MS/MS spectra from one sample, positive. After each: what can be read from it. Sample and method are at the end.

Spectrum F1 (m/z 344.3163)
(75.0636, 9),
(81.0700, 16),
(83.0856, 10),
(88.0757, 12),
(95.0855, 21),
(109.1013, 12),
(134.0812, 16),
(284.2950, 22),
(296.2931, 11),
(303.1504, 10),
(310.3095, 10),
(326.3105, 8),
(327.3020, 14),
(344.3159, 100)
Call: The ion is C20H42NO3+. Estimated probability 0.99. Eluted at 6.3 min.
Fragment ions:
- 81.0700: C6H9+
- 83.0856: C6H11+
- 88.0757: C4H10NO+
- 95.0855: C7H11+
- 109.1013: C8H13+
- 134.0812: C5H12NO3+
- 284.2950: C18H38NO+ (C2H4O2 lost)
- 344.3159: precursor

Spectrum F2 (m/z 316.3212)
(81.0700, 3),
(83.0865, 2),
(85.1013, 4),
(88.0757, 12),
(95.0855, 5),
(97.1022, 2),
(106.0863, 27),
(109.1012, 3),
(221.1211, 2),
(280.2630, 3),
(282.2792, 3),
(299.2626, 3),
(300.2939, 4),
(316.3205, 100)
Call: The ion is C19H42NO2+. Estimated probability 0.91. Eluted at 5.7 min.
Candidates, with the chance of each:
- Methyl stearate, CCCCCCCCCCCCCCCCCC(=O)OC as [M+NH4]+ (0.30)
- FA 19:0, CCCCCCCCCCCCCCCCCCC(=O)O as [M+NH4]+ (0.21)
- 2-[2-hydroxyethyl(pentadecyl)amino]ethanol, CCCCCCCCCCCCCCCN(CCO)CCO as [M+H]+ (0.13)
- not listed (0.36)
Fragment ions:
- 81.0700: C6H9+
- 83.0865: C6H11+
- 85.1013: C6H13+
- 88.0757: C4H10NO+
- 95.0855: C7H11+
- 97.1022: C7H13+
- 106.0863: C4H12NO2+
- 109.1012: C8H13+
- 282.2792: C18H36NO+ (CH6O lost)
- 316.3205: precursor

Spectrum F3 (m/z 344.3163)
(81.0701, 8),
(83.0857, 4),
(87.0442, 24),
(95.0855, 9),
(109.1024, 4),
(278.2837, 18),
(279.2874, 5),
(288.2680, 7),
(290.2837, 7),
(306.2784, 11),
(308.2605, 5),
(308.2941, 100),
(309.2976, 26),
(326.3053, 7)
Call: The ion is C20H42NO3+. Estimated probability 1.00. Eluted at 5.6 min.
Fragment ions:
- 81.0701: C6H9+
- 83.0857: C6H11+
- 87.0442: C4H7O2+
- 95.0855: C7H11+
- 278.2837: C19H36N+ (CH6O3 lost)
- 290.2837: C20H36N+ (3 H2O lost)
- 308.2941: C20H38NO+ (2 H2O lost)
- 326.3053: C20H40NO2+ (H2O lost)

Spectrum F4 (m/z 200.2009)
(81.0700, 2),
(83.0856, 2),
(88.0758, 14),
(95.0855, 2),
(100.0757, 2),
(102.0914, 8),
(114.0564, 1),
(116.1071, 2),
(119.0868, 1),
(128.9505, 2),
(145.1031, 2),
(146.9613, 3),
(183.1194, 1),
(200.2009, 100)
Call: C12H26NO+; most likely C12H25NO as [M+H]+. No structure assigned. Estimated probability 0.97. Eluted at 5.7 min.
Candidates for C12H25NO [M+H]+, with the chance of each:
- N,N-Dimethyldecanamide, CCCCCCCCCC(=O)N(C)C (0.30)
- Dodecanamide, CCCCCCCCCCCC(N)=O (0.10)
- not listed (0.60)
Fragment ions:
- 81.0700: C6H9+
- 83.0856: C6H11+
- 88.0758: C4H10NO+
- 95.0855: C7H11+
- 100.0757: C5H10NO+
- 102.0914: C5H12NO+ (C7H14 lost)
- 116.1071: C6H14NO+ (C6H12 lost)
- 200.2009: precursor

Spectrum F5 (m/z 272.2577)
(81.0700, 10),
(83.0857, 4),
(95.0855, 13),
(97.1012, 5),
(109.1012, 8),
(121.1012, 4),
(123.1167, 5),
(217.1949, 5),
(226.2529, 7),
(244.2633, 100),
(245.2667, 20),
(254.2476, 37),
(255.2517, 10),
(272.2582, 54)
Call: The ion is C16H34NO2+. Estimated probability 0.92. Eluted at 6.4 min.
Fragment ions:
- 81.0700: C6H9+
- 83.0857: C6H11+
- 95.0855: C7H11+
- 97.1012: C7H13+
- 109.1012: C8H13+
- 226.2529: C15H32N+ (CH2O2 lost)
- 244.2633: C15H34NO+ (CO lost)
- 254.2476: C16H32NO+ (H2O lost)
- 272.2582: precursor

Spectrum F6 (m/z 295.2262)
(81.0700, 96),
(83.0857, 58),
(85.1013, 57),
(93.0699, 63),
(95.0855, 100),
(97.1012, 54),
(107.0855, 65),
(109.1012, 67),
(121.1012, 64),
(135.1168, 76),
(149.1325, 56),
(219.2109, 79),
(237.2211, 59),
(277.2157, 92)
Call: C18H31O3+; most likely C18H30O3 as [M+H]+. No structure assigned. Estimated probability 0.82. Eluted at 6.2 min.
Fragment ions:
- 81.0700: C6H9+
- 83.0857: C6H11+
- 85.1013: C6H13+
- 93.0699: C7H9+
- 95.0855: C7H11+
- 97.1012: C7H13+
- 107.0855: C8H11+
- 109.1012: C8H13+
- 219.2109: C16H27+ (C2H4O3 lost)
- 237.2211: C16H29O+ (C2H2O2 lost)
- 277.2157: C18H29O2+ (H2O lost)

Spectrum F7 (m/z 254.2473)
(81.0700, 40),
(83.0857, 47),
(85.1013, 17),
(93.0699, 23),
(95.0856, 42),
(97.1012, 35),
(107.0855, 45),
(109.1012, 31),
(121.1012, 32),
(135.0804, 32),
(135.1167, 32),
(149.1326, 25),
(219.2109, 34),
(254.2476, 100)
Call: The ion is C16H32NO+. Estimated probability 0.98. Eluted at 5.1 min.
Fragment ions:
- 81.0700: C6H9+
- 83.0857: C6H11+
- 85.1013: C6H13+
- 93.0699: C7H9+
- 95.0856: C7H11+
- 97.1012: C7H13+
- 107.0855: C8H11+
- 109.1012: C8H13+
- 219.2109: C16H27+ (H2O + NH3 lost)
- 254.2476: precursor

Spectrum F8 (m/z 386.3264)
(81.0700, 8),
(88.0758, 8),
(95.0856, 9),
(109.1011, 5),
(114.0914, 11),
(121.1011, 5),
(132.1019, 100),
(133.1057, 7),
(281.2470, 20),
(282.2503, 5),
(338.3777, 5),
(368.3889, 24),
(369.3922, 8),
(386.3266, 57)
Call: The ion is C22H44NO4+. Estimated probability 1.00. Eluted at 6.0 min.
Fragment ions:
- 81.0700: C6H9+
- 88.0758: C4H10NO+
- 95.0856: C7H11+
- 109.1011: C8H13+
- 114.0914: C6H12NO+
- 132.1019: C6H14NO2+
- 281.2470: C18H33O2+
- 386.3266: precursor

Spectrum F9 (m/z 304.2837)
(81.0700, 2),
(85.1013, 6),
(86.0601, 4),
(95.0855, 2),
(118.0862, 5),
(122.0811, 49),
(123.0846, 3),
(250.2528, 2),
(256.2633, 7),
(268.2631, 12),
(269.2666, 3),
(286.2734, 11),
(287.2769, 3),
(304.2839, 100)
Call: The ion is C17H38NO3+. Estimated probability 0.96. Eluted at 5.2 min.
Fragment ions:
- 85.1013: C6H13+
- 86.0601: C4H8NO+
- 118.0862: C5H12NO2+
- 122.0811: C4H12NO3+
- 250.2528: C17H32N+ (3 H2O lost)
- 256.2633: C16H34NO+ (CH4O2 lost)
- 268.2631: C17H34NO+ (2 H2O lost)
- 286.2734: C17H36NO2+ (H2O lost)
- 304.2839: precursor

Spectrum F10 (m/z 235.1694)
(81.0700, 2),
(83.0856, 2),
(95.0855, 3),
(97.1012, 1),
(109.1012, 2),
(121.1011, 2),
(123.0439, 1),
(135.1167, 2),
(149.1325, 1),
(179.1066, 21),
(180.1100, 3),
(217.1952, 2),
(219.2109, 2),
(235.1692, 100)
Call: C15H23O2+; most likely C15H22O2 as [M+H]+. No structure assigned. Estimated probability 0.97. Eluted at 6.0 min.
Candidates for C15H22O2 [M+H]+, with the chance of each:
- 3,5-Ditert-butyl-4-hydroxybenzaldehyde, CC(C)(C)c1cc(C=O)cc(C(C)(C)C)c1O (0.44)
- 3,5-Di-tert-butylsalicylaldehyde, CC(C)(C)c1cc(C=O)c(O)c(C(C)(C)C)c1 (0.25)
- not listed (0.31)
Fragment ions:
- 81.0700: C6H9+
- 83.0856: C6H11+
- 95.0855: C7H11+
- 97.1012: C7H13+
- 109.1012: C8H13+
- 123.0439: C7H7O2+
- 179.1066: C11H15O2+ (C4H8 lost)
- 235.1692: precursor

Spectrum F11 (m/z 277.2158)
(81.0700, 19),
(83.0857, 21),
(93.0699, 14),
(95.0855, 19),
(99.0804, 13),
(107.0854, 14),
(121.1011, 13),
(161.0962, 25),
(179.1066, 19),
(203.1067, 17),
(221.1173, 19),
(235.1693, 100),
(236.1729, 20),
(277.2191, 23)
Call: The ion is C18H29O2+. Estimated probability 1.00. Eluted at 6.1 min.
Fragment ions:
- 81.0700: C6H9+
- 83.0857: C6H11+
- 93.0699: C7H9+
- 95.0855: C7H11+
- 99.0804: C6H11O+
- 107.0854: C8H11+
- 161.0962: C11H13O+
- 179.1066: C11H15O2+ (C7H14 lost)
- 235.1693: C15H23O2+ (C3H6 lost)
- 277.2191: precursor

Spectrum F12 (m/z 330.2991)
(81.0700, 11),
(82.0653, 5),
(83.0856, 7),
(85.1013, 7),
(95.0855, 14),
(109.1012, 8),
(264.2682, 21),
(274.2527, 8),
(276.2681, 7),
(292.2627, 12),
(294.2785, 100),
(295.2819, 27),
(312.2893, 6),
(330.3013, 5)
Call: C19H40NO3+; most likely C19H39NO3 as [M+H]+. No structure assigned. Estimated probability 0.92. Eluted at 5.3 min.
Candidates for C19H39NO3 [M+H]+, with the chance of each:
- Penaresidin A, CCC(C)C(O)CCCCCCCCCCC1NC(CO)C1O (0.05)
- CCC(C)CC(O)CCCCCCCCCC1NC(CO)C1O (0.03)
- not listed (0.92)
Fragment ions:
- 81.0700: C6H9+
- 82.0653: C5H8N+
- 83.0856: C6H11+
- 85.1013: C6H13+
- 95.0855: C7H11+
- 109.1012: C8H13+
- 264.2682: C18H34N+ (CH6O3 lost)
- 276.2681: C19H34N+ (3 H2O lost)
- 294.2785: C19H36NO+ (2 H2O lost)
- 312.2893: C19H38NO2+ (H2O lost)
- 330.3013: precursor

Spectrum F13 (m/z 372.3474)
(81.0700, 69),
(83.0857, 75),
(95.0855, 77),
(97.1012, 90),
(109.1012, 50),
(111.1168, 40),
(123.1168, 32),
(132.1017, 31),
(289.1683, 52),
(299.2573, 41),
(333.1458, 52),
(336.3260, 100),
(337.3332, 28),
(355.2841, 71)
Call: C22H46NO3+; most likely C22H45NO3 as [M+H]+. No structure assigned. Estimated probability 0.82. Eluted at 6.2 min.
Fragment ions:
- 81.0700: C6H9+
- 83.0857: C6H11+
- 95.0855: C7H11+
- 97.1012: C7H13+
- 109.1012: C8H13+
- 111.1168: C8H15+
- 132.1017: C6H14NO2+
- 299.2573: C18H35O3+ (C4H11N lost)
- 336.3260: C22H42NO+ (2 H2O lost)

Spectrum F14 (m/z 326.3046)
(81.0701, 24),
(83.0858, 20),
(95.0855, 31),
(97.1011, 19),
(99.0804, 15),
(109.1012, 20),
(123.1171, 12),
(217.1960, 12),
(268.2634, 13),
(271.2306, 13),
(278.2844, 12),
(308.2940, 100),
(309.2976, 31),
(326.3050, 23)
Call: The ion is C20H40NO2+. Estimated probability 1.00. Eluted at 5.6 min.
Fragment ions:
- 81.0701: C6H9+
- 83.0858: C6H11+
- 95.0855: C7H11+
- 97.1011: C7H13+
- 99.0804: C6H11O+
- 109.1012: C8H13+
- 268.2634: C17H34NO+ (C3H6O lost)
- 278.2844: C19H36N+ (CH4O2 lost)
- 308.2940: C20H38NO+ (H2O lost)
- 326.3050: precursor

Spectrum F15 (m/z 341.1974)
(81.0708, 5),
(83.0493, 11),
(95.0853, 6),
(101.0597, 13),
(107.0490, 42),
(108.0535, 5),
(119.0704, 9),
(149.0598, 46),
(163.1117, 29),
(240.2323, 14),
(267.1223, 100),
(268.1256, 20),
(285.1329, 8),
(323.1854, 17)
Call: C18H29O6+; most likely C18H28O6 as [M+H]+. No structure assigned. Class: Benzene and substituted derivatives. Estimated probability 0.97. Eluted at 5.1 min.
Candidates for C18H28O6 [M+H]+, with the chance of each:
- CC(C)(C)c1cc(CCC(=O)OCC(CO)(CO)CO)ccc1O (in silico) (0.21)
- not listed (0.79)
Fragment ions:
- 81.0708: C6H9+
- 83.0493: C5H7O+
- 95.0853: C7H11+
- 101.0597: C5H9O2+
- 107.0490: C7H7O+
- 119.0704: C5H11O3+
- 149.0598: C9H9O2+
- 163.1117: C11H15O+
- 267.1223: C14H19O5+ (C4H10O lost)
- 285.1329: C14H21O6+ (C4H8 lost)
- 323.1854: C18H27O5+ (H2O lost)

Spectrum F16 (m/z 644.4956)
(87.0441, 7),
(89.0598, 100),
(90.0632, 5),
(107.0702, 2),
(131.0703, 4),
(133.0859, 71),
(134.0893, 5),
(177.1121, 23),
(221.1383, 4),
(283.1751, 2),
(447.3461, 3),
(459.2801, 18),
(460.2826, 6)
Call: C32H70NO11+; most likely C32H66O11 as [M+NH4]+. No structure assigned. Class: Organooxygen compounds. Estimated probability 0.90. Eluted at 6.4 min.
Candidates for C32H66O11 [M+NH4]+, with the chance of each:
- CCCCCCCCCCCCOCCOCCOCCOCCOCCOCCOCCOCCOCCOCCO (0.37)
- CC(C)CC(C)CC(CC(C)C)OCCOCCOCCOCCOCCOCCOCCOCCOCCOCCO (0.06)
- CCCCCCCCCCC(C)OCCOCCOCCOCCOCCOCCOCCOCCOCCOCCO (in silico) (0.04)
- not listed (0.53)
Fragment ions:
- 87.0441: C4H7O2+
- 89.0598: C4H9O2+
- 133.0859: C6H13O3+
- 177.1121: C8H17O4+
- 459.2801: C20H43O11+

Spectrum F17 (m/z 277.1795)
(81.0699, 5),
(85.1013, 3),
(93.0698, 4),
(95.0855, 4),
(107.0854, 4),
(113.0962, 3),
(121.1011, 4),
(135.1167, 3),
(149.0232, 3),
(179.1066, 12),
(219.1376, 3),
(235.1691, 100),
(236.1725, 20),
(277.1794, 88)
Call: The ion is C17H25O3+. Estimated probability 1.00. Eluted at 6.1 min.
Candidates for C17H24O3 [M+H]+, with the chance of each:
- CC(=O)OC=C1C=C(C(C)(C)C)C(=O)C(C(C)(C)C)=C1 (0.25)
- (3,6-ditert-butyl-2-formylphenyl) acetate, CC(=O)Oc1c(C(C)(C)C)ccc(C(C)(C)C)c1C=O (0.03)
- not listed (0.72)
Fragment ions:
- 81.0699: C6H9+
- 179.1066: C11H15O2+ (C6H10O lost)
- 235.1691: C15H23O2+ (C2H2O lost)
- 277.1794: precursor

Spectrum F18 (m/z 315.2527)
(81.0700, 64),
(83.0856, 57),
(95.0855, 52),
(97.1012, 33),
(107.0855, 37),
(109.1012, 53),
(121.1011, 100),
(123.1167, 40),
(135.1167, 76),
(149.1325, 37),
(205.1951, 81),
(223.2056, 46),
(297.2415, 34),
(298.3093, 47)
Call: C18H35O4+; most likely C18H34O4 as [M+H]+. No structure assigned. Class: Glycerolipids. Estimated probability 0.97. Eluted at 6.3 min.
Fragment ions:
- 81.0700: C6H9+
- 83.0856: C6H11+
- 95.0855: C7H11+
- 97.1012: C7H13+
- 107.0855: C8H11+
- 109.1012: C8H13+
- 205.1951: C15H25+
- 223.2056: C15H27O+ (C3H8O3 lost)
- 297.2415: C18H33O3+ (H2O lost)

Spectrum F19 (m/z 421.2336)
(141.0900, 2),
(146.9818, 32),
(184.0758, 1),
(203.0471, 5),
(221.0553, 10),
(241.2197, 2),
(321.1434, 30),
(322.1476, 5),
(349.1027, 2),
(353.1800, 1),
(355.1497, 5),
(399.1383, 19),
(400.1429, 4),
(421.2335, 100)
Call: Tri(butoxyethyl)phosphate, CCCCOCCOP(=O)(OCCOCCCC)OCCOCCCC or a close isomer (C18H39O7P, [M+Na]+). Class: Organic phosphoric acids and derivatives. Estimated probability 0.98. Eluted at 6.1 min.
Candidates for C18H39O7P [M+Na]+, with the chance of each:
- Tri(butoxyethyl)phosphate, CCCCOCCOP(=O)(OCCOCCCC)OCCOCCCC (0.47)
- not listed (0.53)
Fragment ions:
- 146.9818: C2H5NaO4P+
- 221.0553: C6H15NaO5P+
- 321.1434: C12H27NaO6P+
- 421.2335: precursor

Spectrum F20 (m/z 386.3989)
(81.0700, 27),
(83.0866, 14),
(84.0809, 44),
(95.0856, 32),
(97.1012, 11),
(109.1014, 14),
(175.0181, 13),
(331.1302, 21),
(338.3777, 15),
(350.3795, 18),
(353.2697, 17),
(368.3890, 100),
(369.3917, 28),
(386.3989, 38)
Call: The ion is C24H52NO2+. Estimated probability 0.91. Eluted at 5.8 min.
Fragment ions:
- 81.0700: C6H9+
- 84.0809: C5H10N+
- 95.0856: C7H11+
- 97.1012: C7H13+
- 109.1014: C8H13+
- 338.3777: C23H48N+ (CH4O2 lost)
- 350.3795: C24H48N+ (2 H2O lost)
- 368.3890: C24H50NO+ (H2O lost)
- 386.3989: precursor

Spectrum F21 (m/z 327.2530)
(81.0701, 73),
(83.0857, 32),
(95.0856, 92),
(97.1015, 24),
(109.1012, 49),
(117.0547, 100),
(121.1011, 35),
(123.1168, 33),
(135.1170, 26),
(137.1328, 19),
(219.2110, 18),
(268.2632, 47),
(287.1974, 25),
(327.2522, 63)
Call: The ion is C19H35O4+. Estimated probability 0.98. Eluted at 5.8 min.
Fragment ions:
- 81.0701: C6H9+
- 83.0857: C6H11+
- 95.0856: C7H11+
- 97.1015: C7H13+
- 109.1012: C8H13+
- 117.0547: C5H9O3+
- 137.1328: C10H17+
- 219.2110: C16H27+
- 327.2522: precursor

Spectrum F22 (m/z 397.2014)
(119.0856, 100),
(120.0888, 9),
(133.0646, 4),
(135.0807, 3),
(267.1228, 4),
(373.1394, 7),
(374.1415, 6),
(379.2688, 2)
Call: The ion is C24H29O5+. Estimated probability 0.96. Eluted at 5.1 min.
Candidates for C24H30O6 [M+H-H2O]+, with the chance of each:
- Dimethyldibenzylidene sorbitol, Cc1ccc(C2OC3COC(c4ccc(C)c(C)c4)OC3C(C(O)CO)O2)cc1C (0.21)
- Cc1ccc(C)c(C2OC3COC(c4cc(C)ccc4C)OC3C(C(O)CO)O2)c1 (0.07)
- not listed (0.72)
Fragment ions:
- 119.0856: C9H11+
- 267.1228: C14H19O5+

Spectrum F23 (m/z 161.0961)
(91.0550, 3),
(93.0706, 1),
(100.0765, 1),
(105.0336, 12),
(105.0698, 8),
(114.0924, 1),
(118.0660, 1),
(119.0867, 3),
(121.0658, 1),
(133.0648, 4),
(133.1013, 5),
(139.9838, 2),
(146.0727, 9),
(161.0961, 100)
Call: The ion is C11H13O+. Estimated probability 1.00. Eluted at 6.1 min.
Fragment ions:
- 91.0550: C7H7+ (C4H6O lost)
- 93.0706: C7H9+ (C4H4O lost)
- 105.0336: C7H5O+ (C4H8 lost)
- 105.0698: C8H9+ (C3H4O lost)
- 121.0658: C8H9O+ (C3H4 lost)
- 133.0648: C9H9O+ (C2H4 lost)
- 133.1013: C10H13+ (CO lost)
- 146.0727: C10H10O+•
- 161.0961: precursor

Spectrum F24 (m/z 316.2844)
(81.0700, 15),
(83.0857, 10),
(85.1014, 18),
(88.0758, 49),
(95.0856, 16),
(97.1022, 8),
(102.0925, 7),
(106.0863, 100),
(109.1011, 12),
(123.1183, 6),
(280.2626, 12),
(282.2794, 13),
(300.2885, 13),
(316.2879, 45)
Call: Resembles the [M+H]+ spectrum of Thr-C14:0 (CCCCCCCCCCCCCC(=O)NC(C(=O)O)C(C)O, m/z 330.2639); the precursor differs by +H2 -O. So [M+H]+ of C18H37NO3. Treat the relationship as a lead only. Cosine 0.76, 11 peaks. Eluted at 5.7 min.
Fragment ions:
- 81.0700: C6H9+
- 85.1014: C6H13+
- 88.0758: C4H10NO+
- 95.0856: C7H11+
- 97.1022: C7H13+
- 106.0863: C4H12NO2+
- 109.1011: C8H13+
- 316.2879: precursor

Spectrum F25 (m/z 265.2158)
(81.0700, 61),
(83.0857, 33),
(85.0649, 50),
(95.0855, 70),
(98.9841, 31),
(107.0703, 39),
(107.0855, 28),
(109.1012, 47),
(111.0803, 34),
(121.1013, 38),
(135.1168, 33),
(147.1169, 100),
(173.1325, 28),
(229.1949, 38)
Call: No annotation. Eluted at 6.0 min.

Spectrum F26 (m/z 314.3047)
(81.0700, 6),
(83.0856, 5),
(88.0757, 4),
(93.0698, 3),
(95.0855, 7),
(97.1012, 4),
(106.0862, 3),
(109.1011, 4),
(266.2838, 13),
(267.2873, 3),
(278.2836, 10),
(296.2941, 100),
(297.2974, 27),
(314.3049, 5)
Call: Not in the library, but it fragments like SPB 18:0;O offset by +27.9949 = +CO. Likely C19H39NO2, observed as [M+H]+. The link is tentative. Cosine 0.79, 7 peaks. Eluted at 6.0 min.
Fragment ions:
- 83.0856: C6H11+
- 97.1012: C7H13+
- 296.2941: C19H38NO+ (H2O lost)
- 314.3049: precursor

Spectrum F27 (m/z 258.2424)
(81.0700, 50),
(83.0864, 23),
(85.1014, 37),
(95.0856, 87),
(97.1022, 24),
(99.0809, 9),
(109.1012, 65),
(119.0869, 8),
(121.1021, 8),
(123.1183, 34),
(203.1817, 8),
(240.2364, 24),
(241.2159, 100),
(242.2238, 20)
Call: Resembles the [M+H]+ spectrum of Heptadecanoyl Ethanolamide (CCCCCCCCCCCCCCCCC(=O)NCCO, m/z 314.3054); the precursor differs by -C4H8. So [M+H]+ of C15H31NO2. The link is tentative. Eluted at 5.7 min.
Fragment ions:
- 81.0700: C6H9+
- 83.0864: C6H11+
- 85.1014: C6H13+
- 95.0856: C7H11+
- 97.1022: C7H13+
- 109.1012: C8H13+
- 241.2159: C15H29O2+ (NH3 lost)

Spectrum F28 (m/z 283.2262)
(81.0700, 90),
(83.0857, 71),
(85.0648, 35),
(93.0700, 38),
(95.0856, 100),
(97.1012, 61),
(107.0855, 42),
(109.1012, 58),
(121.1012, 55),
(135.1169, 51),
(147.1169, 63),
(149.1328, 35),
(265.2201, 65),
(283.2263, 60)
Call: The ion is C17H31O3+. Estimated probability 0.99. Eluted at 6.0 min.
Fragment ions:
- 81.0700: C6H9+
- 83.0857: C6H11+
- 85.0648: C5H9O+
- 93.0700: C7H9+
- 95.0856: C7H11+
- 97.1012: C7H13+
- 107.0855: C8H11+
- 109.1012: C8H13+
- 147.1169: C11H15+
- 283.2263: precursor

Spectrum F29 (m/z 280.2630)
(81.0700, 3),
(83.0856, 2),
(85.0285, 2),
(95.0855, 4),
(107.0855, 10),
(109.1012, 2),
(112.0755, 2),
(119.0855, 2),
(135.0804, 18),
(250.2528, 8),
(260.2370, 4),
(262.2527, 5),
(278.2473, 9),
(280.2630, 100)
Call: The ion is C18H34NO+. Estimated probability 0.98. Eluted at 5.0 min.
Fragment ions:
- 81.0700: C6H9+
- 83.0856: C6H11+
- 95.0855: C7H11+
- 107.0855: C8H11+
- 109.1012: C8H13+
- 112.0755: C6H10NO+
- 119.0855: C9H11+
- 135.0804: C9H11O+
- 250.2528: C17H32N+ (CH2O lost)
- 262.2527: C18H32N+ (H2O lost)
- 280.2630: precursor

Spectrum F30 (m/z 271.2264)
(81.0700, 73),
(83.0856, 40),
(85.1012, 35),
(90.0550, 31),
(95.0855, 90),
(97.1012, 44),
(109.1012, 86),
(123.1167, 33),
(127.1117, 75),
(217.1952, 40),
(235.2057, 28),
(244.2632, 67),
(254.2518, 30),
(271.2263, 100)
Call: The ion is C16H31O3+. Estimated probability 1.00. Eluted at 6.1 min.
Fragment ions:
- 81.0700: C6H9+
- 83.0856: C6H11+
- 85.1012: C6H13+
- 95.0855: C7H11+
- 97.1012: C7H13+
- 109.1012: C8H13+
- 127.1117: C8H15O+
- 217.1952: C16H25+ (3 H2O lost)
- 235.2057: C16H27O+ (2 H2O lost)
- 271.2263: precursor

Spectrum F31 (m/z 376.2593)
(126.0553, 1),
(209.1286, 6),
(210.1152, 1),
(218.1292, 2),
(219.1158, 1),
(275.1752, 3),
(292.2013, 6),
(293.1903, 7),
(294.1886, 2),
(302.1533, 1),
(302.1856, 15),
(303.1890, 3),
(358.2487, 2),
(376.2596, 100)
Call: The ion is C21H34N3O3+. Estimated probability 0.94. Eluted at 5.1 min.
Fragment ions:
- 126.0553: C6H8NO2+
- 209.1286: C11H17N2O2+
- 218.1292: C12H16N3O+
- 275.1752: C16H23N2O2+
- 292.2013: C16H26N3O2+ (C5H8O lost)
- 302.1856: C17H24N3O2+ (C4H10O lost)
- 358.2487: C21H32N3O2+ (H2O lost)
- 376.2596: precursor

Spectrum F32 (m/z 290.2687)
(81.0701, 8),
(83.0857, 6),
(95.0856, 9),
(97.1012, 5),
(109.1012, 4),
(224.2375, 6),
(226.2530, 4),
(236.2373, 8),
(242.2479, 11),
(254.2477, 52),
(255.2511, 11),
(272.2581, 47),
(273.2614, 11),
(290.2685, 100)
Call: C16H36NO3+; most likely C16H35NO3 as [M+H]+. No structure assigned. Estimated probability 0.82. Eluted at 4.9 min.
Fragment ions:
- 81.0701: C6H9+
- 83.0857: C6H11+
- 95.0856: C7H11+
- 97.1012: C7H13+
- 109.1012: C8H13+
- 224.2375: C15H30N+ (CH6O3 lost)
- 226.2530: C15H32N+ (CH2O2 + H2O lost)
- 236.2373: C16H30N+ (3 H2O lost)
- 242.2479: C15H32NO+ (CH4O2 lost)
- 254.2477: C16H32NO+ (2 H2O lost)
- 272.2581: C16H34NO2+ (H2O lost)
- 290.2685: precursor

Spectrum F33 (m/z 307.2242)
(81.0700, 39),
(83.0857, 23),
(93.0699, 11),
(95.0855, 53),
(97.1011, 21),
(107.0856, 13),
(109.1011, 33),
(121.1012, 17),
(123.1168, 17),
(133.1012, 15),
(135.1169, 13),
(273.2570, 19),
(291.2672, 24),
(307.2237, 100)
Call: The ion is C17H32NaO3+. This ion alone may not settle the call. Estimated probability 0.98. Eluted at 6.3 min.
Fragment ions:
- 81.0700: C6H9+
- 83.0857: C6H11+
- 93.0699: C7H9+
- 95.0855: C7H11+
- 97.1011: C7H13+
- 107.0856: C8H11+
- 109.1011: C8H13+
- 133.1012: C10H13+
- 307.2237: precursor

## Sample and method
Listed for the study as a whole: Homo sapiens, Propionibacterium acnes
Instrument: Q Exactive
Preparation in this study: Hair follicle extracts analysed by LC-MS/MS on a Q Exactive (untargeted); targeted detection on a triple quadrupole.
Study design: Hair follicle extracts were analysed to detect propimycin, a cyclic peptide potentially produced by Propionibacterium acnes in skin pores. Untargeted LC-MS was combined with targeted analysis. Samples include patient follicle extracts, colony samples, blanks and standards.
Title: hair follicles propimycin detection
Accession: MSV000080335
